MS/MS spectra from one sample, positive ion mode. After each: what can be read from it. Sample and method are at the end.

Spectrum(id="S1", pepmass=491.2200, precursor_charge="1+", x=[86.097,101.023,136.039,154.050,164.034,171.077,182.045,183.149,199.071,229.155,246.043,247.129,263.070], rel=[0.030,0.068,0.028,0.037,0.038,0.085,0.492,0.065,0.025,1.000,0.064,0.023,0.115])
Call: Composition C20H35N4O8S+; not identified further. Class: Polypeptides. Confidence 1.00. Observed at 80 s.
Peak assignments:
101.023 = C4H5O3+
171.077 = C7H11N2O3+
182.045 = C8H8NO4+
183.149 = C10H19N2O+
229.155 = C11H21N2O3+
246.043 = C9H12NO5S+

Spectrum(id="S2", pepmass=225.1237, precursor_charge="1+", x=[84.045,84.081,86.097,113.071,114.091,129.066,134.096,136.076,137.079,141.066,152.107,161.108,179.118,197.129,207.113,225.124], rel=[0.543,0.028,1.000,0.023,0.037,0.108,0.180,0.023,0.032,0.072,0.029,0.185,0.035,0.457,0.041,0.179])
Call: Composition C11H17N2O3+; not identified further. Class: Carboxylic acids and derivatives. Confidence 1.00. Observed at 80 s.
Peak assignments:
84.045 = C4H6NO+ (C7H11NO2 lost)
86.097 = C5H12N+ (C6H5NO3 lost)
129.066 = C5H9N2O2+ (C6H8O lost)
134.096 = C9H12N+ (C2H5NO3 lost)
141.066 = C6H9N2O2+ (C5H8O lost)
161.108 = C10H13N2+ (CH2O2 + H2O lost)
197.129 = C10H17N2O2+ (CO lost)
207.113 = C11H15N2O2+ (H2O lost)
225.124 = C11H17N2O3+ (precursor)

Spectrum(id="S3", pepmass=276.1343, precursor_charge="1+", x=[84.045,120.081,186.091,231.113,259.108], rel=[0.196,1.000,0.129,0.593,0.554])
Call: Composition C14H18N3O3+; not identified further. Class: Carboxylic acids and derivatives. Confidence 1.00. Observed at 80 s.
Structure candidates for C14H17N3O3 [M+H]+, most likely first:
Cyclo(S-Phe-S-Gln), NC(=O)CCC1NC(=O)C(Cc2ccccc2)NC1=O: 30%
something else: 70%
Peak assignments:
84.045 = C4H6NO+ (C10H12N2O2 lost)
120.081 = C8H10N+ (C6H8N2O3 lost)
186.091 = C12H12NO+ (C2H6N2O2 lost)
231.113 = C13H15N2O2+ (CH3NO lost)
259.108 = C14H15N2O3+ (NH3 lost)

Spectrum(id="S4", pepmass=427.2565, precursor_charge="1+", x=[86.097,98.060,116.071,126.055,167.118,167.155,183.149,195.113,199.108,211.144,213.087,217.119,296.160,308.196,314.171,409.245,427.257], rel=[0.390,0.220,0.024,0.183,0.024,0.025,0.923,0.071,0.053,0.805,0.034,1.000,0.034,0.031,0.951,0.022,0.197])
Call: Ion C20H35N4O6+, likely [M+H]+ of C20H34N4O6; structure open. Class: Polypeptides. Confidence 1.00. Observed at 81 s.
Structure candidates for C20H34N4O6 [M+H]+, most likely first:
CC(C)CC(N)C(=O)N1CCCC1C(=O)N1CCCC1C(=O)NC(C(=O)O)C(C)O (in silico): 12%
CCC(C)C(N)C(=O)N1CCCC1C(=O)N1CCCC1C(=O)NC(C(=O)O)C(C)O (in silico): 8%
something else: 80%
Peak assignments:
86.097 = C5H12N+
98.060 = C5H8NO+
126.055 = C6H8NO2+
183.149 = C10H19N2O+
195.113 = C10H15N2O2+
199.108 = C9H15N2O3+
211.144 = C11H19N2O2+
217.119 = C9H17N2O4+
314.171 = C14H24N3O5+ (C6H11NO lost)
427.257 = C20H35N4O6+ (precursor)

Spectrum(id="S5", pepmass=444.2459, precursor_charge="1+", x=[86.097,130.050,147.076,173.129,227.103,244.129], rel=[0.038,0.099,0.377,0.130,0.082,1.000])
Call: Ion C19H34N5O7+, likely [M+H]+ of C19H33N5O7; structure open. Confidence 0.99. Observed at 83 s.
Structure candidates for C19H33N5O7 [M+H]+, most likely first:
CCC(C)C(NC(=O)C(N)CO)C(=O)N1CCCC1C(=O)NC(CCC(N)=O)C(=O)O (in silico): 13%
CC(C)CC(NC(=O)C(N)CO)C(=O)N1CCCC1C(=O)NC(CCC(N)=O)C(=O)O (in silico): 6%
something else: 81%
Peak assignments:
130.050 = C5H8NO3+
147.076 = C5H11N2O3+
173.129 = C8H17N2O2+
227.103 = C10H15N2O4+
244.129 = C10H18N3O4+

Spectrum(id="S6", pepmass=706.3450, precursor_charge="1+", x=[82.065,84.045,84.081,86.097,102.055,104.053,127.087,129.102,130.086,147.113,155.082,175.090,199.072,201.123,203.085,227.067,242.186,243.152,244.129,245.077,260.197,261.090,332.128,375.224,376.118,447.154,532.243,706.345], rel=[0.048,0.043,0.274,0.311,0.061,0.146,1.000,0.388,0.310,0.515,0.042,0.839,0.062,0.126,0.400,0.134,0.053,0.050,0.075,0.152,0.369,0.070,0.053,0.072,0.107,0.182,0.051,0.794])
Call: Ion C29H52N7O11S+, likely [M+H]+ of C29H51N7O11S; structure open. Class: Polypeptides. Confidence 0.98. Observed at 83 s.
Peak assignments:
82.065 = C5H8N+
84.045 = C4H6NO+
84.081 = C5H10N+
86.097 = C5H12N+
102.055 = C4H8NO2+
104.053 = C4H10NS+
127.087 = C6H11N2O+
129.102 = C6H13N2O+
130.086 = C6H12NO2+
147.113 = C6H15N2O2+
155.082 = C7H11N2O2+
175.090 = C7H15N2OS+
201.123 = C9H17N2O3+
227.067 = C9H11N2O5+
242.186 = C12H24N3O2+
244.129 = C10H18N3O4+
260.197 = C12H26N3O3+
375.224 = C16H31N4O6+
447.154 = C17H27N4O8S+
532.243 = C22H38N5O8S+ (C7H14N2O3 lost)
706.345 = C29H52N7O11S+ (precursor)

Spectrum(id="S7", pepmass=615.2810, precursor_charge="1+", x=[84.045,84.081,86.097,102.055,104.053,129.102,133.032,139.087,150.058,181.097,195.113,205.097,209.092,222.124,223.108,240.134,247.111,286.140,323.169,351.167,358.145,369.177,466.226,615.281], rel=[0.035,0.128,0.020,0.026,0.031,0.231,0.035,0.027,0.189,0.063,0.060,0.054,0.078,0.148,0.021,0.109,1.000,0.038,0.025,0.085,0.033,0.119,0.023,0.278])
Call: Ion C26H43N6O9S+, likely [M+H]+ of C26H42N6O9S; structure open. Class: Polypeptides. Confidence 0.96. Observed at 84 s.
Structure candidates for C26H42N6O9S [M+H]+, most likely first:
CSCCC(NC(=O)C1CCCN1C(=O)C(CCC(=O)O)NC(=O)C(CCCCN)NC(=O)C1CCC(=O)N1)C(=O)O (in silico): 23%
something else: 77%
Peak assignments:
84.081 = C5H10N+
129.102 = C6H13N2O+
150.058 = C5H12NO2S+
181.097 = C9H13N2O2+
195.113 = C10H15N2O2+
205.097 = C11H13N2O2+
209.092 = C10H13N2O3+
222.124 = C11H16N3O2+
240.134 = C11H18N3O3+
369.177 = C16H25N4O6+
615.281 = C26H43N6O9S+ (precursor)

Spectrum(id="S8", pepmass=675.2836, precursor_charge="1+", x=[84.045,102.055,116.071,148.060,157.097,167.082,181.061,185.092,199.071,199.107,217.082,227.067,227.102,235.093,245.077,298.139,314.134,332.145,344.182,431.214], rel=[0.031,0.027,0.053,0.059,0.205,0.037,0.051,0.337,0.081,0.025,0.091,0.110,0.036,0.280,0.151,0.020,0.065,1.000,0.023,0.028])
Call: Composition C27H43N6O14+; not identified further. Class: Polypeptides. Confidence 0.99. Observed at 84 s.
Peak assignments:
116.071 = C5H10NO2+
148.060 = C5H10NO4+
157.097 = C7H13N2O2+
181.061 = C8H9N2O3+
185.092 = C8H13N2O3+
199.071 = C8H11N2O4+
217.082 = C8H13N2O5+
227.067 = C9H11N2O5+
235.093 = C8H15N2O6+
245.077 = C9H13N2O6+
314.134 = C13H20N3O6+
332.145 = C13H22N3O7+

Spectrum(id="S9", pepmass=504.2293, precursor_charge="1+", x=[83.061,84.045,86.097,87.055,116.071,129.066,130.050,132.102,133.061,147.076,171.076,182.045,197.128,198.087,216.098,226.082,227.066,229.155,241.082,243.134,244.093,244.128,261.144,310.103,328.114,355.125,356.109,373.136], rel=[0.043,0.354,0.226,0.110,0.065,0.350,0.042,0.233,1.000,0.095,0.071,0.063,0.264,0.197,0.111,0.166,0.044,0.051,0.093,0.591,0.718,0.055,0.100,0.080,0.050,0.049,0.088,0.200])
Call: Ion C20H34N5O10+, likely [M+H]+ of C20H33N5O10; structure open. Confidence 1.00. Observed at 84 s.
Peak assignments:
83.061 = C4H7N2+
84.045 = C4H6NO+
86.097 = C5H12N+
87.055 = C3H7N2O+
116.071 = C5H10NO2+
129.066 = C5H9N2O2+
130.050 = C5H8NO3+
132.102 = C6H14NO2+
133.061 = C4H9N2O3+
147.076 = C5H11N2O3+
171.076 = C7H11N2O3+
182.045 = C8H8NO4+
197.128 = C10H17N2O2+
198.087 = C8H12N3O3+
216.098 = C8H14N3O4+
226.082 = C9H12N3O4+
227.066 = C9H11N2O5+
229.155 = C11H21N2O3+
241.082 = C10H13N2O5+
243.134 = C11H19N2O4+
244.093 = C9H14N3O5+
244.128 = C10H18N3O4+
261.144 = C11H21N2O5+
310.103 = C13H16N3O6+ (C7H18N2O4 lost)
328.114 = C13H18N3O7+ (C7H16N2O3 lost)
355.125 = C14H19N4O7+ (C6H15NO3 lost)
356.109 = C14H18N3O8+ (C6H16N2O2 lost)
373.136 = C14H21N4O8+ (C6H13NO2 lost)

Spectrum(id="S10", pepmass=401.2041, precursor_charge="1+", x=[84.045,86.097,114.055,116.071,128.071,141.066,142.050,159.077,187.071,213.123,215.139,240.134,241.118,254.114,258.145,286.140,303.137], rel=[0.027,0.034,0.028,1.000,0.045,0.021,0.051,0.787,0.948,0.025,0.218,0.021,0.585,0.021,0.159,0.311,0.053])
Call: Ion C17H29N4O7+, likely [M+H]+ of C17H28N4O7; structure open. Class: Carboxylic acids and derivatives. Confidence 0.98. Observed at 86 s.
Peak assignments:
116.071 = C5H10NO2+
128.071 = C6H10NO2+
142.050 = C6H8NO3+
159.077 = C6H11N2O3+
187.071 = C7H11N2O4+
215.139 = C10H19N2O3+ (C7H10N2O4 lost)
241.118 = C11H17N2O4+ (C6H12N2O3 lost)
258.145 = C11H20N3O4+ (C6H9NO3 lost)
286.140 = C12H20N3O5+ (C5H9NO2 lost)

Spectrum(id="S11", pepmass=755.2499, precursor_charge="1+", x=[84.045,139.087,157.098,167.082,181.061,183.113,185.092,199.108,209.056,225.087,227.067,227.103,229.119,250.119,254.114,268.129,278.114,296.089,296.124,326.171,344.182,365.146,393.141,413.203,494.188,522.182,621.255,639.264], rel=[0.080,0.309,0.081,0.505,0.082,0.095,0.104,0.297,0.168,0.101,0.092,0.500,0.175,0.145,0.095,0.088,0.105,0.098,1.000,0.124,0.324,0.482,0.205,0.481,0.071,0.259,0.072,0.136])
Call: Level 4: C25H47N4O20S+. Observed at 87 s.
Peak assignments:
84.045 = C4H6NO+
139.087 = C7H11N2O+
157.098 = C7H13N2O2+
167.082 = C8H11N2O2+
181.061 = C8H9N2O3+
183.113 = C9H15N2O2+
185.092 = C8H13N2O3+
199.108 = C9H15N2O3+
209.056 = C9H9N2O4+
225.087 = C10H13N2O4+
227.067 = C9H11N2O5+
227.103 = C10H15N2O4+
229.119 = C10H17N2O4+
250.119 = C12H16N3O3+
254.114 = C11H16N3O4+
268.129 = C12H18N3O4+
278.114 = C13H16N3O4+
296.124 = C13H18N3O5+
326.171 = C15H24N3O5+
344.182 = C15H26N3O6+
494.188 = C20H32NO13+
522.182 = C21H32NO14+
621.255 = C23H45N2O15S+ (C2H2N2O5 lost)
639.264 = C23H47N2O16S+ (C2N2O4 lost)

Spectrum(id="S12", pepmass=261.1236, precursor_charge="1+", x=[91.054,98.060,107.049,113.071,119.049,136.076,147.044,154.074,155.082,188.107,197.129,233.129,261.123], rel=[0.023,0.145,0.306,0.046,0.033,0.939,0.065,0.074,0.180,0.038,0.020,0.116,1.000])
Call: Neutral formula C14H16N2O3 ([M+H]+); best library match cyclo(tyrosyl-prolyl), SMILES O=C1C(Cc2ccc(O)cc2)N=C(O)C2CCCN12. (Carboxylic acids and derivatives). Observed at 87 s.
Peak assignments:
98.060 = C5H8NO+ (C9H9NO2 lost)
107.049 = C7H7O+ hydroxybenzyl
113.071 = C5H9N2O+ (C9H8O2 lost)
119.049 = C8H7O+ (C6H10N2O2 lost)
136.076 = C8H10NO+ tyrosine immonium
147.044 = C9H7O2+ (C5H10N2O lost)
155.082 = C7H11N2O2+ (piece *C1N=C(O)C2CCCN2C1=O)
188.107 = C12H14NO+ (C2H3NO2 lost)
233.129 = C13H17N2O2+ (CO lost)
261.123 = C14H17N2O3+ (precursor)

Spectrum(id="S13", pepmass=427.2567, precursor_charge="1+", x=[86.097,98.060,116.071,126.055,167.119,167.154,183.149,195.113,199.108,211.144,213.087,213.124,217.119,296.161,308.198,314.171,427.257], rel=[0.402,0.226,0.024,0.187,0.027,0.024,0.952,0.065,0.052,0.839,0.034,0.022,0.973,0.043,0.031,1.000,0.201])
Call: Ion C20H35N4O6+, likely [M+H]+ of C20H34N4O6; structure open. Class: Polypeptides. Confidence 1.00. Observed at 88 s.
Structure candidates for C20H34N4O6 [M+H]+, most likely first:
CC(C)CC(N)C(=O)N1CCCC1C(=O)N1CCCC1C(=O)NC(C(=O)O)C(C)O (in silico): 12%
CCC(C)C(N)C(=O)N1CCCC1C(=O)N1CCCC1C(=O)NC(C(=O)O)C(C)O (in silico): 8%
something else: 80%
Peak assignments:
86.097 = C5H12N+
98.060 = C5H8NO+
126.055 = C6H8NO2+
183.149 = C10H19N2O+
195.113 = C10H15N2O2+
199.108 = C9H15N2O3+
211.144 = C11H19N2O2+
217.119 = C9H17N2O4+
296.161 = C14H22N3O4+ (C6H13NO2 lost)
314.171 = C14H24N3O5+ (C6H11NO lost)
427.257 = C20H35N4O6+ (precursor)

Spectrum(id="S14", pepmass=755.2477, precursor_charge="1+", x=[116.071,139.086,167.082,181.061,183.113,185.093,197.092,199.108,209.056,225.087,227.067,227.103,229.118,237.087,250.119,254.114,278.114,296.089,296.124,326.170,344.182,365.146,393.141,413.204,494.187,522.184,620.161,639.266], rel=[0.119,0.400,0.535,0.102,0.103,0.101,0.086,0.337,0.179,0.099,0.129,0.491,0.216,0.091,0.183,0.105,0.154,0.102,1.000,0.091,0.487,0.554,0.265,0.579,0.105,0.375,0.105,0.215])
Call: Formula only (level 4): ion C25H47N4O20S+; adduct uncertain. Observed at 88 s.
Peak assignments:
116.071 = C5H10NO2+
139.086 = C7H11N2O+
167.082 = C8H11N2O2+
181.061 = C8H9N2O3+
183.113 = C9H15N2O2+
185.093 = C8H13N2O3+
197.092 = C9H13N2O3+
199.108 = C9H15N2O3+
209.056 = C9H9N2O4+
225.087 = C10H13N2O4+
227.067 = C9H11N2O5+
227.103 = C10H15N2O4+
229.118 = C10H17N2O4+
237.087 = C11H13N2O4+
250.119 = C12H16N3O3+
254.114 = C11H16N3O4+
278.114 = C13H16N3O4+
296.124 = C13H18N3O5+
344.182 = C15H26N3O6+
494.187 = C20H32NO13+
620.161 = C20H34N3O17S+ (C5H13NO3 lost)
639.266 = C23H47N2O16S+ (C2N2O4 lost)

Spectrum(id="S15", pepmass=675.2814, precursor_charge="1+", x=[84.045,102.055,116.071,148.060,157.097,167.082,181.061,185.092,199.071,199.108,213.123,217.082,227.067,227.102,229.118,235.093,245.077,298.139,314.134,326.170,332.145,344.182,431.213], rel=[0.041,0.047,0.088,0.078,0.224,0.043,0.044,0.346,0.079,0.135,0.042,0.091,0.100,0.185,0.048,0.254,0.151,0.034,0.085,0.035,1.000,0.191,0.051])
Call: Ion C27H43N6O14+, likely [M+H]+ of C27H42N6O14; structure open. Class: Polypeptides. Confidence 0.94. Observed at 88 s.
Peak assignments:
84.045 = C4H6NO+
102.055 = C4H8NO2+
116.071 = C5H10NO2+
148.060 = C5H10NO4+
157.097 = C7H13N2O2+
167.082 = C8H11N2O2+
181.061 = C8H9N2O3+
185.092 = C8H13N2O3+
199.071 = C8H11N2O4+
199.108 = C9H15N2O3+
213.123 = C10H17N2O3+
217.082 = C8H13N2O5+
227.102 = C10H15N2O4+
229.118 = C10H17N2O4+
235.093 = C8H15N2O6+
245.077 = C9H13N2O6+
314.134 = C13H20N3O6+
332.145 = C13H22N3O7+
344.182 = C15H26N3O6+

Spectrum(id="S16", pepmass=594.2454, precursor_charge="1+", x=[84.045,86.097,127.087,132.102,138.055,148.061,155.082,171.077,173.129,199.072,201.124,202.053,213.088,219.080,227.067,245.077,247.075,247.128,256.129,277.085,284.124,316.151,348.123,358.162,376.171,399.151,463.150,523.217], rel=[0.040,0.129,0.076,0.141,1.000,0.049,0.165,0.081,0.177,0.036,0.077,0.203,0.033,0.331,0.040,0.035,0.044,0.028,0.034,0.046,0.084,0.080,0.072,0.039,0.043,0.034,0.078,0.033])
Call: Ion C23H40N5O11S+, likely [M+H]+ of C23H39N5O11S; structure open. Confidence 0.93. Observed at 90 s.
Peak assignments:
86.097 = C5H12N+
127.087 = C6H11N2O+
132.102 = C6H14NO2+
138.055 = C7H8NO2+
148.061 = C5H10NO4+
155.082 = C7H11N2O2+
171.077 = C7H11N2O3+
173.129 = C8H17N2O2+
201.124 = C9H17N2O3+
202.053 = C8H12NO3S+
227.067 = C9H11N2O5+
284.124 = C12H18N3O5+
316.151 = C13H22N3O6+
348.123 = C13H22N3O6S+
376.171 = C15H26N3O8+
463.150 = C17H27N4O9S+ (C6H13NO2 lost)

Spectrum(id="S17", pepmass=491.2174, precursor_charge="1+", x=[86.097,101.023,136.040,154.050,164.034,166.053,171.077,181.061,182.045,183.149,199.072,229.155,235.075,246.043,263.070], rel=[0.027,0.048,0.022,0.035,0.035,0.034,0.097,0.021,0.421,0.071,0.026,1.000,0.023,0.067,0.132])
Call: Composition C20H35N4O8S+; not identified further. Class: Polypeptides. Confidence 1.00. Observed at 91 s.
Peak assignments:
101.023 = C4H5O3+
171.077 = C7H11N2O3+
182.045 = C8H8NO4+
183.149 = C10H19N2O+
229.155 = C11H21N2O3+
246.043 = C9H12NO5S+

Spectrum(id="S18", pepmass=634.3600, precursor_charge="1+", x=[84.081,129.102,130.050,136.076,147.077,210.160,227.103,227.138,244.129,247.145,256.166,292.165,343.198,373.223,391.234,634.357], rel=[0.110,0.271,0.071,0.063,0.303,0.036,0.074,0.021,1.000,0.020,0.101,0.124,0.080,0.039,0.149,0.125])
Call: Ion C30H48N7O8+, likely [M+H]+ of C30H47N7O8; structure open. Class: Carboxylic acids and derivatives. Confidence 0.99. Observed at 92 s.
Structure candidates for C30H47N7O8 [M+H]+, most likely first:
CC(C)C(NC(=O)C(CCCCN)NC(=O)C(N)Cc1ccc(O)cc1)C(=O)N1CCCC1C(=O)NC(CCC(N)=O)C(=O)O (in silico): 21%
CC(C)C(NC(=O)C(Cc1ccc(O)cc1)NC(=O)C(N)CCCCN)C(=O)N1CCCC1C(=O)NC(CCC(N)=O)C(=O)O (in silico): 4%
something else: 75%
Peak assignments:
84.081 = C5H10N+
129.102 = C6H13N2O+
130.050 = C5H8NO3+
136.076 = C8H10NO+
147.077 = C5H11N2O3+
227.103 = C10H15N2O4+
244.129 = C10H18N3O4+
256.166 = C12H22N3O3+
292.165 = C15H22N3O3+
343.198 = C15H27N4O5+
634.357 = C30H48N7O8+ (precursor)

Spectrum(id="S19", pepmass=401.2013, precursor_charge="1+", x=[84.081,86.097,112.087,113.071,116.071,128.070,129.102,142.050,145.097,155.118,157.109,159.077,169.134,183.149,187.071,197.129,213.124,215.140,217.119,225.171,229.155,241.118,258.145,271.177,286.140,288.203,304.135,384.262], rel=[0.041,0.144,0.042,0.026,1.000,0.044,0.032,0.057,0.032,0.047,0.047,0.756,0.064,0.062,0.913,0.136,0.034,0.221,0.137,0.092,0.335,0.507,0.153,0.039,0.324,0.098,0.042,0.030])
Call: Ion C17H29N4O7+, likely [M+H]+ of C17H28N4O7; structure open. Class: Carboxylic acids and derivatives. Confidence 0.95. Observed at 92 s.
Peak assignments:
84.081 = C5H10N+
86.097 = C5H12N+
112.087 = C5H10N3+
116.071 = C5H10NO2+
128.070 = C6H10NO2+
142.050 = C6H8NO3+
155.118 = C8H15N2O+
157.109 = C6H13N4O+
159.077 = C6H11N2O3+
169.134 = C9H17N2O+
183.149 = C10H19N2O+
187.071 = C7H11N2O4+
197.129 = C10H17N2O2+
215.140 = C10H19N2O3+ (C7H10N2O4 lost)
217.119 = C9H17N2O4+ (C8H12N2O3 lost)
225.171 = C11H21N4O+ (C6H8O6 lost)
229.155 = C11H21N2O3+ (C6H8N2O4 lost)
241.118 = C11H17N2O4+ (C6H12N2O3 lost)
258.145 = C11H20N3O4+ (C6H9NO3 lost)
286.140 = C12H20N3O5+ (C5H9NO2 lost)

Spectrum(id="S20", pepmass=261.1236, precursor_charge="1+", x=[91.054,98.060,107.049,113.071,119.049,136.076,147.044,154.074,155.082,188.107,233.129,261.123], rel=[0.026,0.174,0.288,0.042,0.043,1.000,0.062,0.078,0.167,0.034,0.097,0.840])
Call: C14H16N2O3, seen as [M+H]+. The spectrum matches cyclo(tyrosyl-prolyl), O=C1C(Cc2ccc(O)cc2)N=C(O)C2CCCN12 (MSI level 2). Belongs to Organic acids and derivatives > Carboxylic acids and derivatives. Observed at 93 s.
Peak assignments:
98.060 = C5H8NO+ (C9H9NO2 lost)
107.049 = C7H7O+ hydroxybenzyl
113.071 = C5H9N2O+ (C9H8O2 lost)
119.049 = C8H7O+ (C6H10N2O2 lost)
136.076 = C8H10NO+ tyrosine immonium
147.044 = C9H7O2+ (C5H10N2O lost)
155.082 = C7H11N2O2+ (piece *C1N=C(O)C2CCCN2C1=O)
188.107 = C12H14NO+ (C2H3NO2 lost)
233.129 = C13H17N2O2+ (CO lost)
261.123 = C14H17N2O3+ (precursor)

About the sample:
Source: Bacillus cereus
Instrument: Q Exactive
Preparation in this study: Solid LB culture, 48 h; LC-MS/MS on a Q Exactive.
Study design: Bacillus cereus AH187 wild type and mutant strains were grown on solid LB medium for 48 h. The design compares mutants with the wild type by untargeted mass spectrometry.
Sample: strain: AH187; time: 48 h; medium: LB agar
Data set: Baccereus
